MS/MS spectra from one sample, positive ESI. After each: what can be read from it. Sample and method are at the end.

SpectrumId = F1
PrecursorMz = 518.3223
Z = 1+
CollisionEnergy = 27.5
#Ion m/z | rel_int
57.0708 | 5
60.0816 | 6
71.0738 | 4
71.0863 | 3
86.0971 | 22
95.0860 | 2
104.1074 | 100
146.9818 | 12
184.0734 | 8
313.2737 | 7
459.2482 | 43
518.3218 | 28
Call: C24H50NO7P, seen as [M+Na]+: LPC 16:0. The spectrum gives chain length, not branching or attachment site.
Assigned peaks: 518.3218 precursor; 459.2482 C21H41NaO7P+ (loss of C3H9N); 313.2737 C19H37O3+; 146.9818 C2H5NaO4P+; 104.1074 C5H14NO+; 95.0860 C7H11+; 86.0971 C5H12N+; 71.0863 C5H11+; 60.0816 C3H10N+; 57.0708 C4H9+

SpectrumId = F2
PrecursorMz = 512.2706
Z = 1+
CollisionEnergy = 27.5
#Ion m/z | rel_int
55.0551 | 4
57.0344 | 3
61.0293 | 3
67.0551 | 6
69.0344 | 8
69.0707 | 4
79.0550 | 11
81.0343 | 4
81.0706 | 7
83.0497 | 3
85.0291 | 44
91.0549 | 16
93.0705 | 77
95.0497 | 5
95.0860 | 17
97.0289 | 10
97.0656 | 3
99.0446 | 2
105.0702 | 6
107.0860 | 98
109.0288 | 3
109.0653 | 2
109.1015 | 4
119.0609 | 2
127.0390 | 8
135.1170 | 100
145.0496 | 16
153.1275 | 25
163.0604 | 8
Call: Ion C22H42NO12+, likely [M+NH4]+ of C22H38O12; structure open.
Assigned peaks: 163.0604 C6H11O5+; 153.1275 C10H17O+; 145.0496 C6H9O4+; 135.1170 C10H15+; 127.0390 C6H7O3+; 109.1015 C8H13+; 107.0860 C8H11+; 105.0702 C8H9+; 97.0289 C5H5O2+; 95.0860 C7H11+; 95.0497 C6H7O+; 93.0705 C7H9+; 91.0549 C7H7+; 85.0291 C4H5O2+; 81.0706 C6H9+; 81.0343 C5H5O+; 79.0550 C6H7+; 69.0707 C5H9+; 69.0344 C4H5O+; 67.0551 C5H7+; 55.0551 C4H7+

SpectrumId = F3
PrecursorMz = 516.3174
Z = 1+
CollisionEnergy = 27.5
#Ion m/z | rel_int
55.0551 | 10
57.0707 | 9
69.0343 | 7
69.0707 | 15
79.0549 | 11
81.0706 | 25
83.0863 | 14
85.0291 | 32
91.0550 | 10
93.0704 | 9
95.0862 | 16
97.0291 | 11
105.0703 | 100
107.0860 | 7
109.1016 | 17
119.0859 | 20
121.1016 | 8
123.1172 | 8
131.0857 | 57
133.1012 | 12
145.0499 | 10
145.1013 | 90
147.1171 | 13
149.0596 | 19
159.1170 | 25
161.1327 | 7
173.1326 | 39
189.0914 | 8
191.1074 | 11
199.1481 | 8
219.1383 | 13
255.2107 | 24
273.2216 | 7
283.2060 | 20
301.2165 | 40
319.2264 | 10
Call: Ion C26H46NO9+, likely [M+NH4]+ of C26H42O9; structure open.
Assigned peaks: 319.2264 C20H31O3+ (loss of C6H15NO6); 283.2060 C20H27O+; 273.2216 C19H29O+; 255.2107 C19H27+; 219.1383 C14H19O2+; 199.1481 C15H19+; 191.1074 C12H15O2+; 189.0914 C12H13O2+; 173.1326 C13H17+; 161.1327 C12H17+; 159.1170 C12H15+; 149.0596 C9H9O2+; 147.1171 C11H15+; 145.1013 C11H13+; 145.0499 C6H9O4+; 133.1012 C10H13+; 131.0857 C10H11+; 123.1172 C9H15+; 121.1016 C9H13+; 119.0859 C9H11+; 109.1016 C8H13+; 107.0860 C8H11+; 105.0703 C8H9+; 97.0291 C5H5O2+; 95.0862 C7H11+; 93.0704 C7H9+; 91.0550 C7H7+; 85.0291 C4H5O2+; 83.0863 C6H11+; 81.0706 C6H9+; 79.0549 C6H7+; 69.0707 C5H9+; 69.0343 C4H5O+; 57.0707 C4H9+; 55.0551 C4H7+

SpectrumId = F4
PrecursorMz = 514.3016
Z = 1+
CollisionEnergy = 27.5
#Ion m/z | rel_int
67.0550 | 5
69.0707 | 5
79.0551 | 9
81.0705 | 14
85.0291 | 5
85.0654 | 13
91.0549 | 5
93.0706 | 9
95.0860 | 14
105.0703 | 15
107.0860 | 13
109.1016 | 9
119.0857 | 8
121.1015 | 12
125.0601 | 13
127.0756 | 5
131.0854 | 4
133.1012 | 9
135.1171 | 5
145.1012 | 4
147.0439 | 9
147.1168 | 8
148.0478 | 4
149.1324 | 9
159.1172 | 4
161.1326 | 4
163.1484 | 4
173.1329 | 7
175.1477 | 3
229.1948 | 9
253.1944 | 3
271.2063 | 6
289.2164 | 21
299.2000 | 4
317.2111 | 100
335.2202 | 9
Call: Ion formula C26H44NO9+; adduct and structure open.
Assigned peaks: 317.2111 C20H29O3+ (loss of C6H15NO6); 289.2164 C19H29O2+; 271.2063 C19H27O+; 229.1948 C17H25+; 173.1329 C13H17+; 161.1326 C12H17+; 149.1324 C11H17+; 147.1168 C11H15+; 147.0439 C9H7O2+; 145.1012 C11H13+; 135.1171 C10H15+; 133.1012 C10H13+; 131.0854 C10H11+; 127.0756 C7H11O2+; 125.0601 C7H9O2+; 121.1015 C9H13+; 119.0857 C9H11+; 109.1016 C8H13+; 107.0860 C8H11+; 105.0703 C8H9+; 95.0860 C7H11+; 93.0706 C7H9+; 91.0549 C7H7+; 85.0654 C5H9O+; 85.0291 C4H5O2+; 81.0705 C6H9+; 79.0551 C6H7+; 69.0707 C5H9+; 67.0550 C5H7+

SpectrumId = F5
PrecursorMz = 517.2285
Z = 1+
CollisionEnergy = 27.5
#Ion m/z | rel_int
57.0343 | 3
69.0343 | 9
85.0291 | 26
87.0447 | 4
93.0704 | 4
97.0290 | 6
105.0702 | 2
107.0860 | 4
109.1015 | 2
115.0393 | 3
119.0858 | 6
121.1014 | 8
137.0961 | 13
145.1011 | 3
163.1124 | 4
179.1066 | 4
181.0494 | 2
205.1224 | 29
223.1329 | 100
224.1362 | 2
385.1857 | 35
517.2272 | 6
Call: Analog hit: Eriojaposide A | CC1=CC(=O)CC(C)(C)C1C=CC(C)OC1OC(COC2OCC(O)C(O)C2O)C(O)C(O)C1O | [M+H]+ | delta +13.9793 | +O -H2. (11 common, 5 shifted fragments) Formula C24H36O12, [M+H]+. Treat the relationship as a lead only. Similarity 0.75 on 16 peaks.
Assigned peaks: 517.2272 precursor; 385.1857 C19H29O8+ (loss of C5H8O4); 223.1329 C13H19O3+; 205.1224 C13H17O2+; 163.1124 C11H15O+; 145.1011 C11H13+; 137.0961 C9H13O+; 121.1014 C9H13+; 119.0858 C9H11+; 109.1015 C8H13+; 107.0860 C8H11+; 105.0702 C8H9+; 97.0290 C5H5O2+; 93.0704 C7H9+; 85.0291 C4H5O2+; 69.0343 C4H5O+

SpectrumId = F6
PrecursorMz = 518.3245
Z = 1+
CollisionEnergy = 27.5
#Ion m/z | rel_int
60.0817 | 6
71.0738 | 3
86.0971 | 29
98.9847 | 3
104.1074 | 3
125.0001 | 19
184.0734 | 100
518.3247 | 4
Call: LPC 18:3, C26H48NO7P, [M+H]+; lysophosphatidylcholine by its class-specific fragments.
Assigned peaks: 518.3247 precursor; 184.0734 C5H15NO4P+; 125.0001 C2H6O4P+; 86.0971 C5H12N+; 60.0817 C3H10N+

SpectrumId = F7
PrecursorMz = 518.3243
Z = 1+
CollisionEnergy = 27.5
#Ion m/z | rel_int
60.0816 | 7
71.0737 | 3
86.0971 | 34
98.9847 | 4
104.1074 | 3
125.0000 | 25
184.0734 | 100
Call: Fragments are those of a lysophosphatidylcholine. Mass fits LPC 18:3, C26H48NO7P, as [M+H]+. The chain is known only by its carbons and double bonds.
Assigned peaks: 184.0734 C5H15NO4P+; 125.0000 C2H6O4P+; 86.0971 C5H12N+; 60.0816 C3H10N+

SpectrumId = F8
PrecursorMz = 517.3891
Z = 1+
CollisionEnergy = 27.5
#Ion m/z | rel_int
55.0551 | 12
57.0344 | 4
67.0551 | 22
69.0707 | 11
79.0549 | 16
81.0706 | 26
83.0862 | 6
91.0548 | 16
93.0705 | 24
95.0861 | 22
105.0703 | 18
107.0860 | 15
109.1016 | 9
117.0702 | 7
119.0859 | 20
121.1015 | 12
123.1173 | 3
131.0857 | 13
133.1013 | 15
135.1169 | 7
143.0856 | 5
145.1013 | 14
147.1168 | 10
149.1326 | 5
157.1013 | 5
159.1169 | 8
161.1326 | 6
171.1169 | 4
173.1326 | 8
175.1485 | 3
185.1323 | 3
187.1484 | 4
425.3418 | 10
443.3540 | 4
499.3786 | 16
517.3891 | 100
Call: Ion formula C32H53O5+; adduct and structure open.
Assigned peaks: 517.3891 precursor; 499.3786 C32H51O4+ (loss of H2O); 443.3540 C29H47O3+ (loss of C3H6O2); 425.3418 C29H45O2+ (loss of C3H8O3); 187.1484 C14H19+; 185.1323 C14H17+; 175.1485 C13H19+; 173.1326 C13H17+; 171.1169 C13H15+; 161.1326 C12H17+; 159.1169 C12H15+; 157.1013 C12H13+; 149.1326 C11H17+; 147.1168 C11H15+; 145.1013 C11H13+; 143.0856 C11H11+; 135.1169 C10H15+; 133.1013 C10H13+; 131.0857 C10H11+; 123.1173 C9H15+; 121.1015 C9H13+; 119.0859 C9H11+; 117.0702 C9H9+; 109.1016 C8H13+; 107.0860 C8H11+; 105.0703 C8H9+; 95.0861 C7H11+; 93.0705 C7H9+; 91.0548 C7H7+; 83.0862 C6H11+; 81.0706 C6H9+; 79.0549 C6H7+; 69.0707 C5H9+; 67.0551 C5H7+; 57.0344 C3H5O+; 55.0551 C4H7+

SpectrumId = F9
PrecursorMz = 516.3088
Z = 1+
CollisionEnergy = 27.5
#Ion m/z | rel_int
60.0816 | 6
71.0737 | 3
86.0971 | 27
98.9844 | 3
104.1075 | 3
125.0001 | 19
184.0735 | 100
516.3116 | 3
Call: lysophosphatidylcholine; LPC 18:4; C26H46NO7P; [M+H]+.
Assigned peaks: 516.3116 precursor; 184.0735 C5H15NO4P+; 125.0001 C2H6O4P+; 86.0971 C5H12N+; 60.0816 C3H10N+

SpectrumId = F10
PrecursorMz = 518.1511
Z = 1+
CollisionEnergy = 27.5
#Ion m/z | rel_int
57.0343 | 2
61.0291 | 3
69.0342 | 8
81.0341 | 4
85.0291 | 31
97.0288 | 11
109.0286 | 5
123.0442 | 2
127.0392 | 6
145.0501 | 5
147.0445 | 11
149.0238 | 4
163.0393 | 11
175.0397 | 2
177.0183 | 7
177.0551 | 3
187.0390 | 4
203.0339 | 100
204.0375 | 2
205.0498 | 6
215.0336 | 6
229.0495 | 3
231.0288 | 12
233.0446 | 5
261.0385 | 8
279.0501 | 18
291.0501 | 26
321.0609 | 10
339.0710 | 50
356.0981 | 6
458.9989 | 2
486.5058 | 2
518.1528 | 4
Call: Ion C21H28NO14+, likely [M+NH4]+ of C21H24O14; structure open.
Assigned peaks: 518.1528 precursor; 356.0981 C15H18NO9+ (loss of C6H10O5); 339.0710 C15H15O9+ (loss of C6H13NO5); 321.0609 C15H13O8+ (loss of C6H15NO6); 291.0501 C14H11O7+; 279.0501 C13H11O7+; 233.0446 C12H9O5+; 231.0288 C12H7O5+; 215.0336 C12H7O4+; 205.0498 C11H9O4+; 203.0339 C11H7O4+; 177.0183 C9H5O4+; 163.0393 C9H7O3+; 149.0238 C8H5O3+; 147.0445 C9H7O2+; 145.0501 C6H9O4+; 127.0392 C6H7O3+; 109.0286 C6H5O2+; 97.0288 C5H5O2+; 85.0291 C4H5O2+; 69.0342 C4H5O+

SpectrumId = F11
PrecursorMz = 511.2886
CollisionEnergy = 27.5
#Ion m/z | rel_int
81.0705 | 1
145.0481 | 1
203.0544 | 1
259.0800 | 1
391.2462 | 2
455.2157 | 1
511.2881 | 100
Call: No confident match or formula.

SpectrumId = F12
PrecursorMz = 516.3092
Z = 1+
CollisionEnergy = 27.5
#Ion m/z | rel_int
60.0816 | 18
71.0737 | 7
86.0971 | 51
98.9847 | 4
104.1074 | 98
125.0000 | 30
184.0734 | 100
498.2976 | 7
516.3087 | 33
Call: [M+H]+ of LPC 18:4, C26H46NO7P (rule-based lipid annotation).
Assigned peaks: 516.3087 precursor; 498.2976 C26H45NO6P+ (loss of H2O); 184.0734 C5H15NO4P+; 125.0000 C2H6O4P+; 104.1074 C5H14NO+; 98.9847 H4O4P+; 86.0971 C5H12N+; 60.0816 C3H10N+

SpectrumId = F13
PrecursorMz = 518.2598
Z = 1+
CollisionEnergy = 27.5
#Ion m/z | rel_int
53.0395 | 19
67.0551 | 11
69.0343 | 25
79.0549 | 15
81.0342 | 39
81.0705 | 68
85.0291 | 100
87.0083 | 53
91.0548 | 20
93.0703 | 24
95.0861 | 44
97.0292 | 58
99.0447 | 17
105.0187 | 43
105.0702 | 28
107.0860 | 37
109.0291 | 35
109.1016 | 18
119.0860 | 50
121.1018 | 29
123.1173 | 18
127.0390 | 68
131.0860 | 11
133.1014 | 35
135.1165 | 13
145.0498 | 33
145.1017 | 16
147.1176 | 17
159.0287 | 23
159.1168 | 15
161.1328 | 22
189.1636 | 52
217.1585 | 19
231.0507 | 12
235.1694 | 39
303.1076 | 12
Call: Ion C24H40NO11+, likely [M+NH4]+ of C24H36O11; structure open.
Assigned peaks: 303.1076 C13H19O8+; 235.1694 C15H23O2+; 231.0507 C9H11O7+; 217.1585 C15H21O+; 189.1636 C14H21+; 161.1328 C12H17+; 159.1168 C12H15+; 159.0287 C6H7O5+; 147.1176 C11H15+; 145.1017 C11H13+; 145.0498 C6H9O4+; 135.1165 C10H15+; 133.1014 C10H13+; 131.0860 C10H11+; 127.0390 C6H7O3+; 123.1173 C9H15+; 121.1018 C9H13+; 119.0860 C9H11+; 109.1016 C8H13+; 109.0291 C6H5O2+; 107.0860 C8H11+; 105.0702 C8H9+; 105.0187 C3H5O4+; 99.0447 C5H7O2+; 97.0292 C5H5O2+; 95.0861 C7H11+; 93.0703 C7H9+; 91.0548 C7H7+; 87.0083 C3H3O3+; 85.0291 C4H5O2+; 81.0705 C6H9+; 81.0342 C5H5O+; 79.0549 C6H7+; 69.0343 C4H5O+; 67.0551 C5H7+; 53.0395 C4H5+

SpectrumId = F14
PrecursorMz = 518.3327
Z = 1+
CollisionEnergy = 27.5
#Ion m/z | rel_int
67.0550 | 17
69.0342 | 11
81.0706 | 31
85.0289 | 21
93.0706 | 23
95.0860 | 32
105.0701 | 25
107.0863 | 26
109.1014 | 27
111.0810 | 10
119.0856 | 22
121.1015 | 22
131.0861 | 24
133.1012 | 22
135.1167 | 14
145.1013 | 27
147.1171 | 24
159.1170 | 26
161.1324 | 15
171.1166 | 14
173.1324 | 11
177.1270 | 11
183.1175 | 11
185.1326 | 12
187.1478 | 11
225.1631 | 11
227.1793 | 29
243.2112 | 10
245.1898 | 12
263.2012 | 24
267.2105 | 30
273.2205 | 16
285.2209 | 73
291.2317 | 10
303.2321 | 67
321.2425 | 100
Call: Ion C26H48NO9+, likely [M+NH4]+ of C26H44O9; structure open. Class: Prenol lipids.
Assigned peaks: 321.2425 C20H33O3+ (loss of C6H15NO6); 291.2317 C19H31O2+; 267.2105 C20H27+; 263.2012 C17H27O2+; 245.1898 C17H25O+; 243.2112 C18H27+; 227.1793 C17H23+; 187.1478 C14H19+; 185.1326 C14H17+; 183.1175 C14H15+; 177.1270 C12H17O+; 173.1324 C13H17+; 171.1166 C13H15+; 161.1324 C12H17+; 159.1170 C12H15+; 147.1171 C11H15+; 145.1013 C11H13+; 135.1167 C10H15+; 133.1012 C10H13+; 131.0861 C10H11+; 121.1015 C9H13+; 119.0856 C9H11+; 111.0810 C7H11O+; 109.1014 C8H13+; 107.0863 C8H11+; 105.0701 C8H9+; 95.0860 C7H11+; 93.0706 C7H9+; 85.0289 C4H5O2+; 81.0706 C6H9+; 69.0342 C4H5O+; 67.0550 C5H7+

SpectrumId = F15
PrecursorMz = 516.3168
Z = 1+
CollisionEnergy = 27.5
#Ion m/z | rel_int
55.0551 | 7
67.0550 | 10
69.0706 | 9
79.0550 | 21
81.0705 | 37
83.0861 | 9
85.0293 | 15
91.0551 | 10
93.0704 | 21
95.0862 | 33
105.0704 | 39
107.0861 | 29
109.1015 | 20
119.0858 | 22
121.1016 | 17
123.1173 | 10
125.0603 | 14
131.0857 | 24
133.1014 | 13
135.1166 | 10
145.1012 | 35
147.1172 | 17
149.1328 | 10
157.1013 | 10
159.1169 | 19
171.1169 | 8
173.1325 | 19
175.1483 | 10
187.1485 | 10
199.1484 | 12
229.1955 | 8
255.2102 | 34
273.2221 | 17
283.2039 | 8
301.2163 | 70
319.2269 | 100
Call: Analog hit: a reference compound | C=C1C(OC2OC(CO)C(O)C(O)C2O)CC2C(C)(C)C(O)CCC2(C)C1CCC(C)=CCO | [M+NH4]+ | delta +13.9793 | +O -H2. (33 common, 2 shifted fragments) Ion C26H46NO9+, neutral C26H42O9. The scaffold is a hypothesis. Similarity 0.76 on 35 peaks.
Assigned peaks: 199.1484 C15H19+; 187.1485 C14H19+; 175.1483 C13H19+; 173.1325 C13H17+; 171.1169 C13H15+; 159.1169 C12H15+; 157.1013 C12H13+; 149.1328 C11H17+; 147.1172 C11H15+; 145.1012 C11H13+; 135.1166 C10H15+; 133.1014 C10H13+; 131.0857 C10H11+; 123.1173 C9H15+; 121.1016 C9H13+; 119.0858 C9H11+; 109.1015 C8H13+; 107.0861 C8H11+; 105.0704 C8H9+; 95.0862 C7H11+; 93.0704 C7H9+; 91.0551 C7H7+; 85.0293 C4H5O2+; 83.0861 C6H11+; 81.0705 C6H9+; 79.0550 C6H7+; 69.0706 C5H9+; 67.0550 C5H7+; 55.0551 C4H7+

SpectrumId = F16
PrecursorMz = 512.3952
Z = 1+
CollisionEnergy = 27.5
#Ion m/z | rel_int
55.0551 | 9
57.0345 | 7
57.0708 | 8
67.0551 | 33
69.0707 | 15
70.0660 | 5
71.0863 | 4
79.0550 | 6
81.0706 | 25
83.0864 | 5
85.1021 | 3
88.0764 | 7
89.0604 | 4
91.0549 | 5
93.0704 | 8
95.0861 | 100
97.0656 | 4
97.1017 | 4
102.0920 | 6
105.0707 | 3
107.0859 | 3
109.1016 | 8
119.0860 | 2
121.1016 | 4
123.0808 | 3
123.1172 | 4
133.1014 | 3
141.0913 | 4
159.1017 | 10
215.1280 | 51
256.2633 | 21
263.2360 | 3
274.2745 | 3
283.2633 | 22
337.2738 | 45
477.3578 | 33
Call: Ion formula C29H54NO6+; adduct and structure open. Class: Glycerolipids.
Assigned peaks: 477.3578 C29H49O5+ (loss of H2O + NH3); 337.2738 C21H37O3+ (loss of C8H17NO3); 283.2633 C18H35O2+; 256.2633 C16H34NO+; 215.1280 C11H19O4+; 159.1017 C8H15O3+; 109.1016 C8H13+; 95.0861 C7H11+; 93.0704 C7H9+; 91.0549 C7H7+; 83.0864 C6H11+; 81.0706 C6H9+; 79.0550 C6H7+; 69.0707 C5H9+; 67.0551 C5H7+; 57.0708 C4H9+; 57.0345 C3H5O+; 55.0551 C4H7+

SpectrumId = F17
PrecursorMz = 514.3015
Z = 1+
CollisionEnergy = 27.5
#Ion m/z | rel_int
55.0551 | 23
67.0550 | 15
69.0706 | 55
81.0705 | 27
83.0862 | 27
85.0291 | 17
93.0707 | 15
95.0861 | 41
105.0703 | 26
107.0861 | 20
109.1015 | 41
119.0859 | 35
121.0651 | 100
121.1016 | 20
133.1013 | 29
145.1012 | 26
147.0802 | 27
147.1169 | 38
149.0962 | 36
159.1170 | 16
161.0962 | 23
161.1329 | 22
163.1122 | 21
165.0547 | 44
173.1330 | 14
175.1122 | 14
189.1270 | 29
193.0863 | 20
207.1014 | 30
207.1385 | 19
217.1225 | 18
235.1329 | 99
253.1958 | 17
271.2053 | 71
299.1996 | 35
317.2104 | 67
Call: Ion C26H44NO9+, likely [M+NH4]+ of C26H40O9; structure open.
Assigned peaks: 271.2053 C19H27O+; 253.1958 C19H25+; 235.1329 C14H19O3+; 217.1225 C14H17O2+; 207.1385 C13H19O2+; 207.1014 C12H15O3+; 193.0863 C11H13O3+; 189.1270 C13H17O+; 175.1122 C12H15O+; 173.1330 C13H17+; 165.0547 C9H9O3+; 163.1122 C11H15O+; 161.1329 C12H17+; 161.0962 C11H13O+; 159.1170 C12H15+; 149.0962 C10H13O+; 147.1169 C11H15+; 147.0802 C10H11O+; 145.1012 C11H13+; 133.1013 C10H13+; 121.1016 C9H13+; 121.0651 C8H9O+; 119.0859 C9H11+; 109.1015 C8H13+; 107.0861 C8H11+; 105.0703 C8H9+; 95.0861 C7H11+; 93.0707 C7H9+; 85.0291 C4H5O2+; 83.0862 C6H11+; 81.0705 C6H9+; 69.0706 C5H9+; 67.0550 C5H7+; 55.0551 C4H7+

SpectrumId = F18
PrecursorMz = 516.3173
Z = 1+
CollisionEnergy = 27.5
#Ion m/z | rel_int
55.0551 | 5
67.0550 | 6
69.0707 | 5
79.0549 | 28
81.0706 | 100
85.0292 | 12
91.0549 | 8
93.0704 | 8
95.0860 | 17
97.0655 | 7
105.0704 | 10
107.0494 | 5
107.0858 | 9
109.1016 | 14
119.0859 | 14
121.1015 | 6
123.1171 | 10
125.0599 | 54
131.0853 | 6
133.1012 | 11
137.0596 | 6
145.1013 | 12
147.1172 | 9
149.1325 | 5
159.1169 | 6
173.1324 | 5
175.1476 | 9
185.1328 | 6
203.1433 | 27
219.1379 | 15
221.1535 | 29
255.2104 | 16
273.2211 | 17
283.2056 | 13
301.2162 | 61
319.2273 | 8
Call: Ion C26H46NO9+, likely [M+NH4]+ of C26H42O9; structure open.
Assigned peaks: 319.2273 C20H31O3+ (loss of C6H15NO6); 283.2056 C20H27O+; 273.2211 C19H29O+; 255.2104 C19H27+; 221.1535 C14H21O2+; 219.1379 C14H19O2+; 203.1433 C14H19O+; 185.1328 C14H17+; 175.1476 C13H19+; 173.1324 C13H17+; 159.1169 C12H15+; 149.1325 C11H17+; 147.1172 C11H15+; 145.1013 C11H13+; 137.0596 C8H9O2+; 133.1012 C10H13+; 131.0853 C10H11+; 125.0599 C7H9O2+; 123.1171 C9H15+; 121.1015 C9H13+; 119.0859 C9H11+; 109.1016 C8H13+; 107.0858 C8H11+; 107.0494 C7H7O+; 105.0704 C8H9+; 97.0655 C6H9O+; 95.0860 C7H11+; 93.0704 C7H9+; 91.0549 C7H7+; 85.0292 C4H5O2+; 81.0706 C6H9+; 79.0549 C6H7+; 69.0707 C5H9+; 67.0550 C5H7+; 55.0551 C4H7+

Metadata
Source given for the study: Sagittaria trifolia
Instrument: Q Exactive
Project: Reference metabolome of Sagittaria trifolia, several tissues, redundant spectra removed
